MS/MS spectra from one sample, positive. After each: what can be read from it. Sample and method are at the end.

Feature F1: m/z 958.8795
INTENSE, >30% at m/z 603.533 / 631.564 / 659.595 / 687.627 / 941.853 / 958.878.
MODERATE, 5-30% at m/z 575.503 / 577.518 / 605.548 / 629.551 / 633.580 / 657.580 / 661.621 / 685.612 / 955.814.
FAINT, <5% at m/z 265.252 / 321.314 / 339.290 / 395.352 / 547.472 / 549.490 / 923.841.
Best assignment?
triacylglycerol; TG 58:3; C61H112O6; [M+NH4]+. Retention time: 11.1 min.
Peak assignments: 265.252 C18H33O+; 339.290 C21H39O3+; 575.503 C37H67O4+; 577.518 C37H69O4+; 603.533 C39H71O4+; 605.548 C39H73O4+; 629.551 C41H73O4+; 631.564 C41H75O4+; 633.580 C41H77O4+; 657.580 C43H77O4+; 659.595 C43H79O4+; 685.612 C45H81O4+; 687.627 C45H83O4+; 923.841 C61H111O5+; 941.853 C61H113O6+; 958.878 precursor

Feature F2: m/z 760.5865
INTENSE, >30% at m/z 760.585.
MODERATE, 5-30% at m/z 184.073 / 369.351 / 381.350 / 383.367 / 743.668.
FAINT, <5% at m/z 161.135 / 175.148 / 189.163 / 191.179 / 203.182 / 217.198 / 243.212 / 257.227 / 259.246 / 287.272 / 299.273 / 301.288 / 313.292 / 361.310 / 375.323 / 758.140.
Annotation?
[M+H]+ of PC 34:1, C42H82NO8P (rule-based lipid annotation). Retention time: 11.2 min.
Peak assignments: 184.073 C5H15NO4P+; 189.163 C14H21+; 287.272 C21H35+; 299.273 C22H35+; 301.288 C22H37+; 369.351 C27H45+; 381.350 C28H45+; 383.367 C28H47+; 760.585 precursor

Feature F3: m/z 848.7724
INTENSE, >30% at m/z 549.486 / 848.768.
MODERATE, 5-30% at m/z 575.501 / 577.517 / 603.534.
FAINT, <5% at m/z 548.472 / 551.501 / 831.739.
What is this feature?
[M+NH4]+ of TG 50:2, C53H98O6 (rule-based lipid annotation). Retention time: 11.2 min.
Peak assignments: 549.486 C35H65O4+; 575.501 C37H67O4+; 577.517 C37H69O4+; 603.534 C39H71O4+; 831.739 C53H99O6+; 848.768 precursor

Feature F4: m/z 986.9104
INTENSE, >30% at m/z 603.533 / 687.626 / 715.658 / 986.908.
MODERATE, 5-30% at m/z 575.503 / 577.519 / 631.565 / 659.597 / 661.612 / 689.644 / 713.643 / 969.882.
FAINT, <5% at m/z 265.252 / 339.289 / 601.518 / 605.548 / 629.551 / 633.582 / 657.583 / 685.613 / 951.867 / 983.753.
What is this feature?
triacylglycerol; TG 60:3; C63H116O6; [M+NH4]+. Retention time: 11.3 min.
Peak assignments: 575.503 C37H67O4+; 577.519 C37H69O4+; 601.518 C39H69O4+; 603.533 C39H71O4+; 629.551 C41H73O4+; 631.565 C41H75O4+; 659.597 C43H79O4+; 661.612 C43H81O4+; 685.613 C45H81O4+; 687.626 C45H83O4+; 689.644 C45H85O4+; 713.643 C47H85O4+; 715.658 C47H87O4+; 969.882 C63H117O6+; 986.908 precursor

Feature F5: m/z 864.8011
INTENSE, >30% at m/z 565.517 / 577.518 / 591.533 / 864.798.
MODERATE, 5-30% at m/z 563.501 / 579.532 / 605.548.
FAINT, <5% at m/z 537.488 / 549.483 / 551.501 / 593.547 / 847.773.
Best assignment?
Level 3: TG 51:1 | C54H102O6 | [M+NH4]+. Retention time: 10.7 min.
Peak assignments: 551.501 C35H67O4+; 563.501 C36H67O4+; 565.517 C36H69O4+; 577.518 C37H69O4+; 579.532 C37H71O4+; 591.533 C38H71O4+; 593.547 C38H73O4+; 605.548 C39H73O4+; 864.798 precursor

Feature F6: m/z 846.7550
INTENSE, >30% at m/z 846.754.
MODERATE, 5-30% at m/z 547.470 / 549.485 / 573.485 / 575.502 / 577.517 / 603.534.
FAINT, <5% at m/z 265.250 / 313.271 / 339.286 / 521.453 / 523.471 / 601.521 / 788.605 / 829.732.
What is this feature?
Level 3: TG 50:3 | C53H96O6 | [M+NH4]+. Retention time: 11.2 min.
Peak assignments: 547.470 C35H63O4+; 549.485 C35H65O4+; 573.485 C37H65O4+; 575.502 C37H67O4+; 577.517 C37H69O4+; 601.521 C39H69O4+; 603.534 C39H71O4+; 829.732 C53H97O6+; 846.754 precursor

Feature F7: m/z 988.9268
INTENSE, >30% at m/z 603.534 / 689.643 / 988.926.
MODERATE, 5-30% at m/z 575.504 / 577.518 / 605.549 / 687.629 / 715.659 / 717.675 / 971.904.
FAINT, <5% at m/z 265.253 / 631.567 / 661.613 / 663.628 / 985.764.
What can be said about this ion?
triacylglycerol; TG 60:2; C63H118O6; [M+NH4]+. Retention time: 11.6 min.
Peak assignments: 575.504 C37H67O4+; 577.518 C37H69O4+; 603.534 C39H71O4+; 605.549 C39H73O4+; 661.613 C43H81O4+; 687.629 C45H83O4+; 689.643 C45H85O4+; 715.659 C47H87O4+; 717.675 C47H89O4+; 971.904 C63H119O6+; 988.926 precursor

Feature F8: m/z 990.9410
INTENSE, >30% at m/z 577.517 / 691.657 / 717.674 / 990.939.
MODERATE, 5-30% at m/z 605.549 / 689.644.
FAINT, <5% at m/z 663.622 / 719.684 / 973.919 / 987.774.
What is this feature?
[M+NH4]+ of TG 60:1, C63H120O6 (rule-based lipid annotation). Retention time: 11.8 min.
Peak assignments: 577.517 C37H69O4+; 605.549 C39H73O4+; 689.644 C45H85O4+; 691.657 C45H87O4+; 717.674 C47H89O4+; 990.939 precursor

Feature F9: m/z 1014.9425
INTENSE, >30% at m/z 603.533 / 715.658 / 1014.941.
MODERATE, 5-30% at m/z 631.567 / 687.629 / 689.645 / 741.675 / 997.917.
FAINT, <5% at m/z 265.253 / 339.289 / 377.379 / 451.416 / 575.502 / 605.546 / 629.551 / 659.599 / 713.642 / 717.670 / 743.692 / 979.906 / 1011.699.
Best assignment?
Lipid: TG 62:3 (C65H120O6, [M+NH4]+). Only the total of carbons and double bonds is known. Retention time: 11.6 min.
Peak assignments: 603.533 C39H71O4+; 629.551 C41H73O4+; 631.567 C41H75O4+; 687.629 C45H83O4+; 689.645 C45H85O4+; 715.658 C47H87O4+; 741.675 C49H89O4+; 743.692 C49H91O4+; 997.917 C65H121O6+; 1014.941 precursor

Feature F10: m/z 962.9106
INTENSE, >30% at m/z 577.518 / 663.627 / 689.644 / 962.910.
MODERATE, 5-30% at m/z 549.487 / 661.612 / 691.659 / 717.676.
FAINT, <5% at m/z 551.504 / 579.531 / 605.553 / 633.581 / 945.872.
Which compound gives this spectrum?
[M+NH4]+ of TG 58:1, C61H116O6 (rule-based lipid annotation). Sum composition; the individual chains are not resolved. Retention time: 11.5 min.
Peak assignments: 549.487 C35H65O4+; 551.504 C35H67O4+; 577.518 C37H69O4+; 605.553 C39H73O4+; 661.612 C43H81O4+; 663.627 C43H83O4+; 689.644 C45H85O4+; 691.659 C45H87O4+; 717.676 C47H89O4+; 962.910 precursor

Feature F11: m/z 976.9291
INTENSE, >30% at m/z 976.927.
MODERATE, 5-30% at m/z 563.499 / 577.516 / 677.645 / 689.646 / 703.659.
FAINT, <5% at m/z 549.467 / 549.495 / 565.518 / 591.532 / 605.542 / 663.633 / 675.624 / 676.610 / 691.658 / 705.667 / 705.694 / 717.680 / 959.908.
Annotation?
Level 3: TG 59:1 | C62H118O6 | [M+NH4]+. Retention time: 11.7 min.
Peak assignments: 577.516 C37H69O4+; 591.532 C38H71O4+; 675.624 C44H83O4+; 677.645 C44H85O4+; 689.646 C45H85O4+; 691.658 C45H87O4+; 703.659 C46H87O4+; 976.927 precursor

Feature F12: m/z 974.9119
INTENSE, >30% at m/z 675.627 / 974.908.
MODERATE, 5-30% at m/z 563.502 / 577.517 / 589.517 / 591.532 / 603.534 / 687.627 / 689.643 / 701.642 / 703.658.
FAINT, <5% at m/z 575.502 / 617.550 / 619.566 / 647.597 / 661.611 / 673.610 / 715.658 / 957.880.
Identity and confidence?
Level 3: TG 59:2 | C62H116O6 | [M+NH4]+. Only the total of carbons and double bonds is known. Retention time: 11.4 min.
Peak assignments: 563.502 C36H67O4+; 575.502 C37H67O4+; 577.517 C37H69O4+; 589.517 C38H69O4+; 591.532 C38H71O4+; 603.534 C39H71O4+; 675.627 C44H83O4+; 687.627 C45H83O4+; 689.643 C45H85O4+; 701.642 C46H85O4+; 703.658 C46H87O4+; 715.658 C47H87O4+; 957.880 C62H117O6+; 974.908 precursor

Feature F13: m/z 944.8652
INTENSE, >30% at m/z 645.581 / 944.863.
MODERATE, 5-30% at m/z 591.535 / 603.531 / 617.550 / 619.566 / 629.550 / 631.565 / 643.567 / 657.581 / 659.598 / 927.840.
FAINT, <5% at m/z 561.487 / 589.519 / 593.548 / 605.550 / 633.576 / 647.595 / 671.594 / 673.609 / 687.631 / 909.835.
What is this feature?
triacylglycerol; TG 57:3; C60H110O6; [M+NH4]+. Sum composition; the individual chains are not resolved. Retention time: 11.0 min.
Peak assignments: 561.487 C36H65O4+; 589.519 C38H69O4+; 591.535 C38H71O4+; 593.548 C38H73O4+; 603.531 C39H71O4+; 605.550 C39H73O4+; 617.550 C40H73O4+; 619.566 C40H75O4+; 629.550 C41H73O4+; 631.565 C41H75O4+; 643.567 C42H75O4+; 645.581 C42H77O4+; 647.595 C42H79O4+; 657.581 C43H77O4+; 659.598 C43H79O4+; 671.594 C44H79O4+; 673.609 C44H81O4+; 927.840 C60H111O6+; 944.863 precursor

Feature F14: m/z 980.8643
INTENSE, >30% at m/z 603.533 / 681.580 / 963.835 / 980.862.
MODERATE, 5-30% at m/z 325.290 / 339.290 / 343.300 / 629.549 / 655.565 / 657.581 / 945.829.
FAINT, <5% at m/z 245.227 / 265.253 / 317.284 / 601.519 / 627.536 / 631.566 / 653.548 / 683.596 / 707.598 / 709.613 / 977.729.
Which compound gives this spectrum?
triacylglycerol; TG 60:6; C63H110O6; [M+NH4]+. Retention time: 10.8 min.
Peak assignments: 245.227 C18H29+; 265.253 C18H33O+; 317.284 C22H37O+; 325.290 C24H37+; 339.290 C21H39O3+; 343.300 C24H39O+; 603.533 C39H71O4+; 627.536 C41H71O4+; 629.549 C41H73O4+; 631.566 C41H75O4+; 653.548 C43H73O4+; 655.565 C43H75O4+; 657.581 C43H77O4+; 681.580 C45H77O4+; 683.596 C45H79O4+; 707.598 C47H79O4+; 945.829 C63H109O5+; 963.835 C63H111O6+; 980.862 precursor

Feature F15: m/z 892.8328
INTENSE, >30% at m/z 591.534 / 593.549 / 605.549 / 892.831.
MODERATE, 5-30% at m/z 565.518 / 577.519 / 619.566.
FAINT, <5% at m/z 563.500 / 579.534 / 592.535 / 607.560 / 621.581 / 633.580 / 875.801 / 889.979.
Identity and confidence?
[M+NH4]+ of TG 53:1, C56H106O6 (rule-based lipid annotation). Retention time: 10.9 min.
Peak assignments: 563.500 C36H67O4+; 565.518 C36H69O4+; 577.519 C37H69O4+; 579.534 C37H71O4+; 591.534 C38H71O4+; 593.549 C38H73O4+; 605.549 C39H73O4+; 619.566 C40H75O4+; 633.580 C41H77O4+; 892.831 precursor

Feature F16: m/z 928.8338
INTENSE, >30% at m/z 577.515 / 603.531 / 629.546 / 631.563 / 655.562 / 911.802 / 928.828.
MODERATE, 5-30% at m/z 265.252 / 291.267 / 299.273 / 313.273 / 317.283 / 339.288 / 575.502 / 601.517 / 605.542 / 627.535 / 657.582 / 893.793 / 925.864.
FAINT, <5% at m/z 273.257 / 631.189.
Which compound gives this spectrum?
[M+NH4]+ of TG 56:4, C59H106O6 (rule-based lipid annotation). Sum composition; the individual chains are not resolved. Retention time: 10.7 min.
Peak assignments: 265.252 C18H33O+; 273.257 C20H33+; 291.267 C20H35O+; 299.273 C22H35+; 313.273 C19H37O3+; 317.283 C22H37O+; 339.288 C21H39O3+; 575.502 C37H67O4+; 577.515 C37H69O4+; 601.517 C39H69O4+; 603.531 C39H71O4+; 627.535 C41H71O4+; 629.546 C41H73O4+; 631.563 C41H75O4+; 655.562 C43H75O4+; 657.582 C43H77O4+; 893.793 C59H105O5+; 911.802 C59H107O6+; 928.828 precursor

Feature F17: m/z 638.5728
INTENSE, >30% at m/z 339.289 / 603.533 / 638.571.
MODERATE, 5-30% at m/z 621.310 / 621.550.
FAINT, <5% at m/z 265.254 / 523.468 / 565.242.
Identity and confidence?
Lipid: DG 18:1_18:1 (C39H72O5, [M+NH4]+). Retention time: 12.3 min.
Peak assignments: 339.289 C21H39O3+; 603.533 C39H71O4+; 638.571 precursor

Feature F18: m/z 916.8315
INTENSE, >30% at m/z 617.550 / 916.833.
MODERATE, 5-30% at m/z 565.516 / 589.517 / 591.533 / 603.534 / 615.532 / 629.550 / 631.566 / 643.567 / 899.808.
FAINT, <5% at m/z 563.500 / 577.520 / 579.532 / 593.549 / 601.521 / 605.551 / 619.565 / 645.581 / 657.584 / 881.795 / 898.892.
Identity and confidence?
[M+NH4]+ of TG 55:3, C58H106O6 (rule-based lipid annotation). Sum composition; the individual chains are not resolved. Retention time: 10.8 min.
Peak assignments: 565.516 C36H69O4+; 589.517 C38H69O4+; 591.533 C38H71O4+; 593.549 C38H73O4+; 603.534 C39H71O4+; 605.551 C39H73O4+; 615.532 C40H71O4+; 617.550 C40H73O4+; 619.565 C40H75O4+; 629.550 C41H73O4+; 631.566 C41H75O4+; 643.567 C42H75O4+; 899.808 C58H107O6+; 916.833 precursor

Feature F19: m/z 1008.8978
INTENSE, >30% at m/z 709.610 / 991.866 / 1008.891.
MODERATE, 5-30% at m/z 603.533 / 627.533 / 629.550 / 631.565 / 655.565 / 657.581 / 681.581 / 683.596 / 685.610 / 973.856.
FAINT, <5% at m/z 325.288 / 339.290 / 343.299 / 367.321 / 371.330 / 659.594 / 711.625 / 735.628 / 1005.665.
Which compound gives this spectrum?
Level 3: TG 62:6 | C65H114O6 | [M+NH4]+. Retention time: 11.0 min.
Peak assignments: 325.288 C24H37+; 339.290 C21H39O3+; 343.299 C24H39O+; 367.321 C23H43O3+; 371.330 C26H43O+; 603.533 C39H71O4+; 627.533 C41H71O4+; 629.550 C41H73O4+; 631.565 C41H75O4+; 655.565 C43H75O4+; 657.581 C43H77O4+; 681.581 C45H77O4+; 683.596 C45H79O4+; 685.610 C45H81O4+; 709.610 C47H81O4+; 711.625 C47H83O4+; 735.628 C49H83O4+; 973.856 C65H113O5+; 991.866 C65H115O6+; 1008.891 precursor

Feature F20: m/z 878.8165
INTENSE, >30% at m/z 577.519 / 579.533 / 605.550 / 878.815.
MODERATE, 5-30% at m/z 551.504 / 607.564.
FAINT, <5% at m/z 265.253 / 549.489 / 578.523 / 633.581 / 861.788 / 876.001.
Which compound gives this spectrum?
[M+NH4]+ of TG 52:1, C55H104O6 (rule-based lipid annotation). Retention time: 10.8 min.
Peak assignments: 551.504 C35H67O4+; 577.519 C37H69O4+; 579.533 C37H71O4+; 605.550 C39H73O4+; 607.564 C39H75O4+; 878.815 precursor

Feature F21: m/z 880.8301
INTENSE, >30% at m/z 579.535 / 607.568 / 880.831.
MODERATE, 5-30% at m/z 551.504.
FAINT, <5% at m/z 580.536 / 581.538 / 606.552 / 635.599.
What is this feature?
[M+NH4]+ of TG 52:0, C55H106O6 (rule-based lipid annotation). Retention time: 11.0 min.
Peak assignments: 551.504 C35H67O4+; 579.535 C37H71O4+; 607.568 C39H75O4+; 880.831 precursor

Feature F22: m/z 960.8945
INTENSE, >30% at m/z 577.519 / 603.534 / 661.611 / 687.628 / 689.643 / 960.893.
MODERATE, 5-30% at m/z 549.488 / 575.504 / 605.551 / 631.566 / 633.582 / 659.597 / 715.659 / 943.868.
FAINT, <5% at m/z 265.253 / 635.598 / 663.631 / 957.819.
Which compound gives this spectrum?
Lipid: TG 58:2 (C61H114O6, [M+NH4]+). Retention time: 11.3 min.
Peak assignments: 549.488 C35H65O4+; 575.504 C37H67O4+; 577.519 C37H69O4+; 603.534 C39H71O4+; 605.551 C39H73O4+; 631.566 C41H75O4+; 633.582 C41H77O4+; 659.597 C43H79O4+; 661.611 C43H81O4+; 687.628 C45H83O4+; 689.643 C45H85O4+; 715.659 C47H87O4+; 943.868 C61H115O6+; 960.893 precursor

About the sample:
Sample origin: Homo sapiens
Study design: Lipidomics of HuH-7_Lok liver cell lines with stable overexpression or shRNA knockdown of NAFLD-associated genes such as PNPLA3, GCKR, PPP1R3B and TM6SF2. All cells were loaded with oleate-BSA before collection. The design compares modified lines with vector or non-targeting controls.
Sample: strain: HuH-7_Lok; genotype: vector control; medium: delipidated serum DMEM; dose: 200 µM oleate for 24 h; treatment: BSA-oleate; material: HuH-7_Lok liver cell line cells
Dataset: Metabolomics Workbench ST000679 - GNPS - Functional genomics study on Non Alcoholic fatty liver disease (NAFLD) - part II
